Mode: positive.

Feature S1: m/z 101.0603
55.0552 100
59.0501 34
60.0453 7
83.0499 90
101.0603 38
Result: Likely formula C5H8O2 ([M+H]+, ion C5H9O2+). Likely class: Lactones. Estimated probability 1.00. tR 18.6 min.
Candidates for C5H8O2 [M+H]+, with the chance of each: Gamma-Valerolactone, CC1CCC(=O)O1 (27%); 4-ethyloxetan-2-one, CCC1CC(=O)O1 (4%); 5-valerolactone, O=C1CCCCO1 (4%); pent-2-enoic acid, CCC=CC(=O)O (4%); not listed (61%)
Annotated peaks: 55.0552 C4H7+; 59.0501 C3H7O+; 83.0499 C5H7O+; 101.0603 precursor

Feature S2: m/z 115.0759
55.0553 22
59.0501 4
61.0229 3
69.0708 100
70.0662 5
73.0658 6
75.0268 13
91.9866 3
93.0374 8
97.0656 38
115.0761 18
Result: Likely formula C6H10O2 ([M+H]+, ion C6H11O2+). Estimated probability 0.98. tR 18.5 min.
Candidates for C6H10O2 [M+H]+, with the chance of each: hex-4-enoic acid, CC=CCCC(=O)O (7%); 4-methyl-4-pentenoic acid, C=C(C)CCC(=O)O (5%); Hexane-2,5-dione, CC(=O)CCC(C)=O (5%); not listed (83%)
Annotated peaks: 55.0553 C4H7+; 59.0501 C3H7O+; 69.0708 C5H9+; 73.0658 C4H9O+; 97.0656 C6H9O+; 115.0761 precursor

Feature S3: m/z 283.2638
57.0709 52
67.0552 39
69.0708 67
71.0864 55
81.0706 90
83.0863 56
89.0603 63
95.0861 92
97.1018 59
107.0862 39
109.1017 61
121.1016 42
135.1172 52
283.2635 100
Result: Likely formula C18H34O2 ([M+H]+, ion C18H35O2+). Estimated probability 0.82. tR 18.5 min.
Annotated peaks: 57.0709 C4H9+; 67.0552 C5H7+; 69.0708 C5H9+; 71.0864 C5H11+; 81.0706 C6H9+; 83.0863 C6H11+; 95.0861 C7H11+; 97.1018 C7H13+; 107.0862 C8H11+; 109.1017 C8H13+; 121.1016 C9H13+; 135.1172 C10H15+; 283.2635 precursor

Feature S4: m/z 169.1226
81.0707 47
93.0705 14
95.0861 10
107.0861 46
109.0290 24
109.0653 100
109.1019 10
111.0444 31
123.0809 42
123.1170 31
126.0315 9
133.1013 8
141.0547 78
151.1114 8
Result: Likely formula C10H16O2 ([M+H]+, ion C10H17O2+). Estimated probability 0.90. tR 18.6 min.
Candidates for C10H16O2 [M+H]+, with the chance of each: diosphenol, CC1=C(O)C(=O)C(C(C)C)CC1 (10%); Geranic acid, CC(C)=CCCC(C)=CC(=O)O (5%); Massoia lactone, CCCCCC1CC=CC(=O)O1 (4%); not listed (81%)
Annotated peaks: 81.0707 C6H9+; 93.0705 C7H9+; 95.0861 C7H11+; 107.0861 C8H11+; 109.0653 C7H9O+; 109.1019 C8H13+; 111.0444 C6H7O2+; 123.0809 C8H11O+; 123.1170 C9H15+; 133.1013 C10H13+

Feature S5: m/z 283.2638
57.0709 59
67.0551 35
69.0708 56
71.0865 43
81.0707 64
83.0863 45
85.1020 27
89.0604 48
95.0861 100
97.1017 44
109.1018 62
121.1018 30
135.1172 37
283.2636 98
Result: Likely formula C18H34O2 ([M+H]+, ion C18H35O2+). Estimated probability 0.81. tR 18.8 min.
Annotated peaks: 57.0709 C4H9+; 67.0551 C5H7+; 69.0708 C5H9+; 71.0865 C5H11+; 81.0707 C6H9+; 83.0863 C6H11+; 85.1020 C6H13+; 95.0861 C7H11+; 97.1017 C7H13+; 109.1018 C8H13+; 121.1018 C9H13+; 135.1172 C10H15+; 283.2636 precursor

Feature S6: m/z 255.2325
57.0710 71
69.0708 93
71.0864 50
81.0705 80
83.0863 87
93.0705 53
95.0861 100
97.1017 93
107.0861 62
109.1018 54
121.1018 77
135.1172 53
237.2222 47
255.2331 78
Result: Ion formula C16H31O2+; adduct and structure open. Likely class: Fatty Acyls. Estimated probability 1.00. tR 18.8 min.
Annotated peaks: 57.0710 C4H9+; 69.0708 C5H9+; 71.0864 C5H11+; 81.0705 C6H9+; 83.0863 C6H11+; 93.0705 C7H9+; 95.0861 C7H11+; 97.1017 C7H13+; 107.0861 C8H11+; 109.1018 C8H13+; 121.1018 C9H13+; 135.1172 C10H15+; 237.2222 C16H29O+; 255.2331 precursor

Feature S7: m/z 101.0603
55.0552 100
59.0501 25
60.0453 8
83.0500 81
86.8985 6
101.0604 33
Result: Likely formula C5H8O2 ([M+H]+, ion C5H9O2+). Estimated probability 1.00. tR 19.1 min.
Candidates for C5H8O2 [M+H]+, with the chance of each: Gamma-Valerolactone, CC1CCC(=O)O1 (27%); 4-ethyloxetan-2-one, CCC1CC(=O)O1 (4%); 5-valerolactone, O=C1CCCCO1 (4%); pent-2-enoic acid, CCC=CC(=O)O (4%); not listed (61%)
Annotated peaks: 55.0552 C4H7+; 59.0501 C3H7O+; 83.0500 C5H7O+; 101.0604 precursor

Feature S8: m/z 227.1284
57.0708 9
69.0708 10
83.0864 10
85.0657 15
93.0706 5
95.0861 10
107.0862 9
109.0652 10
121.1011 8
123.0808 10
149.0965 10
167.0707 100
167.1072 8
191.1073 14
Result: Likely formula C12H18O4 ([M+H]+, ion C12H19O4+). Estimated probability 0.88. tR 18.4 min.
Annotated peaks: 57.0708 C4H9+; 69.0708 C5H9+; 83.0864 C6H11+; 85.0657 C5H9O+; 93.0706 C7H9+; 95.0861 C7H11+; 107.0862 C8H11+; 109.0652 C7H9O+; 121.1011 C9H13+; 123.0808 C8H11O+; 149.0965 C10H13O+; 167.0707 C9H11O3+; 167.1072 C10H15O2+; 191.1073 C12H15O2+

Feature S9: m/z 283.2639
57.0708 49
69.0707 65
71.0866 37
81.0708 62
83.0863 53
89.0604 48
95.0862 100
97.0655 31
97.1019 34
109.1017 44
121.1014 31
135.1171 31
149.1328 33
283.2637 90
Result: Likely formula C18H34O2 ([M+H]+, ion C18H35O2+). Estimated probability 0.82. tR 19.1 min.
Annotated peaks: 57.0708 C4H9+; 69.0707 C5H9+; 71.0866 C5H11+; 81.0708 C6H9+; 83.0863 C6H11+; 95.0862 C7H11+; 97.0655 C6H9O+; 97.1019 C7H13+; 109.1017 C8H13+; 121.1014 C9H13+; 135.1171 C10H15+; 149.1328 C11H17+; 283.2637 precursor

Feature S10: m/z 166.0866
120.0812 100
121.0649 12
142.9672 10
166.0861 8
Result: Likely formula C9H11NO2 ([M+H]+, ion C9H12NO2+). Estimated probability 0.98. tR 18.4 min.
Candidates for C9H11NO2 [M+H]+, with the chance of each: Phenylalanine, NC(Cc1ccccc1)C(=O)O (29%); not listed (71%)
Annotated peaks: 120.0812 C8H10N+; 121.0649 C8H9O+; 166.0861 precursor

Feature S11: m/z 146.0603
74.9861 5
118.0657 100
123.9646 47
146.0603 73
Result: Ion formula C9H8NO+; adduct and structure open. Estimated probability 1.00. tR 19.4 min.
Annotated peaks: 118.0657 C8H8N+; 146.0603 precursor

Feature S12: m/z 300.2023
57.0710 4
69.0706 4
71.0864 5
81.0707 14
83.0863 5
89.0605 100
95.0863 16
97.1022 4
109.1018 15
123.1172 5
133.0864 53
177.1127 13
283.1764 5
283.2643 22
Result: Best structure, with high confidence: Hexaethylene glycol, OCCOCCOCCOCCOCCOCCO (C12H26O7, [M+NH4]+). Likely class: Organooxygen compounds. Estimated probability 0.90. tR 18.7 min.
Candidates for C12H26O7 [M+NH4]+, with the chance of each: Hexaethylene glycol, OCCOCCOCCOCCOCCOCCO (90%); not listed (10%)
Annotated peaks: 69.0706 C5H9+; 71.0864 C5H11+; 81.0707 C6H9+; 83.0863 C6H11+; 89.0605 C4H9O2+ (*CCOCCO); 95.0863 C7H11+; 109.1018 C8H13+; 123.1172 C9H15+; 133.0864 C6H13O3+ (*CCOCCOCCO); 283.1764 C12H27O7+

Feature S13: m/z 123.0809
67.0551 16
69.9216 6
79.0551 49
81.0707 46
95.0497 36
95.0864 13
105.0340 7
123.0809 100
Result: Likely formula C8H10O ([M+H]+, ion C8H11O+). Estimated probability 0.99. tR 18.5 min.
Candidates for C8H10O [M+H]+, with the chance of each: 4-Ethylphenol, CCc1ccc(O)cc1 (7%); 1-Phenylethanol, CC(O)c1ccccc1 (7%); 2-Ethylphenol, CCc1ccccc1O (4%); 2-Methylbenzyl alcohol, Cc1ccccc1CO (3%); not listed (79%)
Annotated peaks: 67.0551 C5H7+; 79.0551 C6H7+; 81.0707 C6H9+; 95.0497 C6H7O+; 95.0864 C7H11+; 123.0809 precursor

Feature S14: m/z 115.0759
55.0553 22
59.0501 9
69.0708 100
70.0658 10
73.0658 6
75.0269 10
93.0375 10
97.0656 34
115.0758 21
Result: Level 4: C6H10O2 | [M+H]+. tR 18.8 min.
Annotated peaks: 55.0553 C4H7+; 59.0501 C3H7O+; 69.0708 C5H9+; 73.0658 C4H9O+; 97.0656 C6H9O+; 115.0758 precursor

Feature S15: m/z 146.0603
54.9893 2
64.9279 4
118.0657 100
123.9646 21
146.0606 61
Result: Ion formula C9H8NO+; adduct and structure open. Estimated probability 1.00. tR 18.9 min.
Annotated peaks: 118.0657 C8H8N+; 146.0606 precursor

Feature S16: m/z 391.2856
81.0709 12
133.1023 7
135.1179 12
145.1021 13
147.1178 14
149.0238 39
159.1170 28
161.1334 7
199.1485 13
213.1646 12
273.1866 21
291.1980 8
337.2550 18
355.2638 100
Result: Ion formula C24H39O4+; adduct and structure open. Likely class: Steroids and steroid derivatives. Estimated probability 1.00. tR 18.9 min.
Annotated peaks: 81.0709 C6H9+; 133.1023 C10H13+; 135.1179 C10H15+; 145.1021 C11H13+; 147.1178 C11H15+; 149.0238 C8H5O3+; 159.1170 C12H15+; 161.1334 C12H17+; 199.1485 C15H19+; 213.1646 C16H21+; 273.1866 C18H25O2+; 291.1980 C18H27O3+; 337.2550 C24H33O+; 355.2638 C24H35O2+

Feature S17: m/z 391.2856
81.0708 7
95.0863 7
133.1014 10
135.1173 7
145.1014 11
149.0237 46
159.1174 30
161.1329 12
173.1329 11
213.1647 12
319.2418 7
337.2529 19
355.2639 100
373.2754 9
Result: Ion formula C24H39O4+; adduct and structure open. Likely class: Steroids and steroid derivatives. Estimated probability 1.00. tR 18.6 min.
Annotated peaks: 81.0708 C6H9+; 95.0863 C7H11+; 133.1014 C10H13+; 135.1173 C10H15+; 145.1014 C11H13+; 149.0237 C8H5O3+; 159.1174 C12H15+; 161.1329 C12H17+; 173.1329 C13H17+; 213.1647 C16H21+; 319.2418 C24H31+; 337.2529 C24H33O+; 355.2639 C24H35O2+; 373.2754 C24H37O3+

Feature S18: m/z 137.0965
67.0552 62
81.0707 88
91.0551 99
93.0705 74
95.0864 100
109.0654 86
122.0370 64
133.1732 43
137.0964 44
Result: Ion formula C9H13O+; adduct and structure open. This ion alone may not settle the call. Estimated probability 0.94. tR 18.8 min.
Annotated peaks: 67.0552 C5H7+; 81.0707 C6H9+; 91.0551 C7H7+; 93.0705 C7H9+; 95.0864 C7H11+; 109.0654 C7H9O+; 137.0964 precursor

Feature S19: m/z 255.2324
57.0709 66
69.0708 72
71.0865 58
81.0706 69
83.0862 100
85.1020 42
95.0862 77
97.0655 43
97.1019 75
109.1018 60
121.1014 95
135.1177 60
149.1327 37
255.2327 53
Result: Ion formula C16H31O2+; adduct and structure open. Estimated probability 1.00. tR 18.5 min.
Annotated peaks: 57.0709 C4H9+; 69.0708 C5H9+; 71.0865 C5H11+; 81.0706 C6H9+; 83.0862 C6H11+; 85.1020 C6H13+; 95.0862 C7H11+; 97.0655 C6H9O+; 97.1019 C7H13+; 109.1018 C8H13+; 121.1014 C9H13+; 135.1177 C10H15+; 255.2327 precursor

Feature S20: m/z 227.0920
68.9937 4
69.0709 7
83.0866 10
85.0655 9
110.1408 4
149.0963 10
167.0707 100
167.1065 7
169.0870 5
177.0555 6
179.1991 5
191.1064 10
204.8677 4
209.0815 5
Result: Ion formula C11H15O5+; adduct and structure open. Estimated probability 0.96. tR 19.2 min.
Annotated peaks: 69.0709 C5H9+; 83.0866 C6H11+; 85.0655 C5H9O+; 149.0963 C10H13O+; 167.0707 C9H11O3+; 169.0870 C9H13O3+; 177.0555 C10H9O3+; 209.0815 C11H13O4+

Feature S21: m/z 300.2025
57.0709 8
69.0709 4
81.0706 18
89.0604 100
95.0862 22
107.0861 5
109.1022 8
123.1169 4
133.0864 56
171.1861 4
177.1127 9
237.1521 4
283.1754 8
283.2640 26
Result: Best structure, with high confidence: Hexaethylene glycol, OCCOCCOCCOCCOCCOCCO (C12H26O7, [M+NH4]+). Estimated probability 0.90. tR 18.9 min.
Candidates for C12H26O7 [M+NH4]+, with the chance of each: Hexaethylene glycol, OCCOCCOCCOCCOCCOCCO (90%); not listed (10%)
Annotated peaks: 57.0709 C4H9+; 69.0709 C5H9+; 81.0706 C6H9+; 89.0604 C4H9O2+ (*CCOCCO); 95.0862 C7H11+; 107.0861 C8H11+; 109.1022 C8H13+; 123.1169 C9H15+; 133.0864 C6H13O3+ (*CCOCCOCCO); 283.1754 C12H27O7+

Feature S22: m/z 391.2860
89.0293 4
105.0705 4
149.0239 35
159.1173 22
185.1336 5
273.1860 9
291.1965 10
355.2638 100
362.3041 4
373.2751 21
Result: Ion formula C24H39O4+; adduct and structure open. Estimated probability 1.00. tR 19.4 min.
Annotated peaks: 105.0705 C8H9+; 149.0239 C8H5O3+; 159.1173 C12H15+; 185.1336 C14H17+; 273.1860 C18H25O2+; 291.1965 C18H27O3+; 355.2638 C24H35O2+; 373.2751 C24H37O3+

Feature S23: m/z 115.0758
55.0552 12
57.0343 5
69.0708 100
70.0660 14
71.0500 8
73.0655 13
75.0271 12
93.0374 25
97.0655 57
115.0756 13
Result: Formula only (level 4): C6H10O2, [M+H]+. tR 19.0 min.
Annotated peaks: 55.0552 C4H7+; 57.0343 C3H5O+; 69.0708 C5H9+; 71.0500 C4H7O+; 73.0655 C4H9O+; 97.0655 C6H9O+; 115.0756 precursor

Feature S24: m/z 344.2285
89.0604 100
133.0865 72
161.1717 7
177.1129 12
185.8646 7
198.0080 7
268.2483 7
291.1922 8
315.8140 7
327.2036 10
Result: Best structure, with high confidence: heptaethylene glycol, OCCOCCOCCOCCOCCOCCOCCO (C14H30O8, [M+NH4]+). Likely class: Organooxygen compounds. Estimated probability 0.93. tR 18.9 min.
Candidates for C14H30O8 [M+NH4]+, with the chance of each: heptaethylene glycol, OCCOCCOCCOCCOCCOCCOCCO (93%); not listed (7%)
Annotated peaks: 89.0604 C4H9O2+ (*CCOCCO); 133.0865 C6H13O3+ (*CCOCCOCCO); 177.1129 C8H17O4+ (*CCOCCOCCOCCO); 327.2036 C14H31O8+

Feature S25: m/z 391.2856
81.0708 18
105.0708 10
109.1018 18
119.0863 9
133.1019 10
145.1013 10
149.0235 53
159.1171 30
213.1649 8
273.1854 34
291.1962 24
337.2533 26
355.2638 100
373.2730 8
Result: Ion formula C24H39O4+; adduct and structure open. Likely class: Steroids and steroid derivatives. Estimated probability 1.00. tR 19.1 min.
Annotated peaks: 81.0708 C6H9+; 105.0708 C8H9+; 109.1018 C8H13+; 119.0863 C9H11+; 133.1019 C10H13+; 145.1013 C11H13+; 149.0235 C8H5O3+; 159.1171 C12H15+; 213.1649 C16H21+; 273.1854 C18H25O2+; 291.1962 C18H27O3+; 337.2533 C24H33O+; 355.2638 C24H35O2+

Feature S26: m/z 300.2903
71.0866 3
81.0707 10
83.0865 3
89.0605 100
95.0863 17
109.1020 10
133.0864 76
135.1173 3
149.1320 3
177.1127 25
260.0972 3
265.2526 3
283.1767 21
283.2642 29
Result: Ion formula C18H38NO2+; adduct and structure open. Estimated probability 1.00. tR 18.7 min.
Annotated peaks: 81.0707 C6H9+; 95.0863 C7H11+; 109.1020 C8H13+; 283.2642 C18H35O2+

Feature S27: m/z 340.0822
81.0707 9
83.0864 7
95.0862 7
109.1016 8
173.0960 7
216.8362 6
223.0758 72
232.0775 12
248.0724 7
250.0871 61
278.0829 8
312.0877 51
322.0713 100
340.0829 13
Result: Likely formula C18H13NO6 ([M+H]+, ion C18H14NO6+). Estimated probability 0.85. tR 18.6 min.
Candidates for C18H13NO6 [M+H]+, with the chance of each: O=C(O)c1ccc2c(c1)C(=O)N(C(Cc1ccccc1)C(=O)O)C2=O (19%); 3,4-bis(4-hydroxyphenyl)-1H-pyrrole-2,5-dicarboxylic acid, O=C(O)c1[nH]c(C(=O)O)c(-c2ccc(O)cc2)c1-c1ccc(O)cc1 (10%); not listed (71%)
Annotated peaks: 223.0758 C15H11O2+; 232.0775 C16H10NO+; 248.0724 C16H10NO2+; 250.0871 C16H12NO2+; 278.0829 C17H12NO3+; 312.0877 C17H14NO5+; 322.0713 C18H12NO5+; 340.0829 precursor

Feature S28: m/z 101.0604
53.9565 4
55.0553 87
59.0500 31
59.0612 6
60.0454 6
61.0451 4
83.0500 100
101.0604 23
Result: Ion formula C5H9O2+; adduct and structure open. Estimated probability 1.00. tR 18.9 min.
Annotated peaks: 55.0553 C4H7+; 59.0500 C3H7O+; 83.0500 C5H7O+; 101.0604 precursor

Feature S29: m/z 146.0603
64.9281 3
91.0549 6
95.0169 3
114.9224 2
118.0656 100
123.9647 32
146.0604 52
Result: Ion formula C9H8NO+; adduct and structure open. Estimated probability 1.00. tR 18.6 min.
Annotated peaks: 91.0549 C7H7+; 118.0656 C8H8N+; 146.0604 precursor

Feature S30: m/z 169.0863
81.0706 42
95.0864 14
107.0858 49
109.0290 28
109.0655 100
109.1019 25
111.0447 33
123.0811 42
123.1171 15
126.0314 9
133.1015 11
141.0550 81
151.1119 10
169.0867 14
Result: Likely formula C9H12O3 ([M+H]+, ion C9H13O3+). Estimated probability 0.74. tR 18.7 min.
Candidates for C9H12O3 [M+H]+, with the chance of each: 3-methyl-2-(3-oxobutyl)-2H-furan-5-one, CC(=O)CCC1OC(=O)C=C1C (15%); CC(=O)CCC1=C(C)COC1=O (in silico) (8%); 3,5-dimethyl-5-(2-oxopropyl)furan-2-one, CC(=O)CC1(C)C=C(C)C(=O)O1 (5%); 2-(3-oxobutyl)cyclopentane-1,3-dione, CC(=O)CCC1C(=O)CCC1=O (3%); not listed (69%)
Annotated peaks: 81.0706 C6H9+; 95.0864 C7H11+; 107.0858 C8H11+; 109.0290 C6H5O2+; 109.0655 C7H9O+; 111.0447 C6H7O2+; 123.0811 C8H11O+; 141.0550 C7H9O3+; 169.0867 precursor

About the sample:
Species: Mus musculus
Acquired on: Q-Exactive
Study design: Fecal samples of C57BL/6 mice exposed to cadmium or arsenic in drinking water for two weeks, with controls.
Sample metadata: time: 2 weeks exposure; medium: drinking water; method: nanoLC Q-Exactive positive DDA; material: feces; strain: C57BL/6
Data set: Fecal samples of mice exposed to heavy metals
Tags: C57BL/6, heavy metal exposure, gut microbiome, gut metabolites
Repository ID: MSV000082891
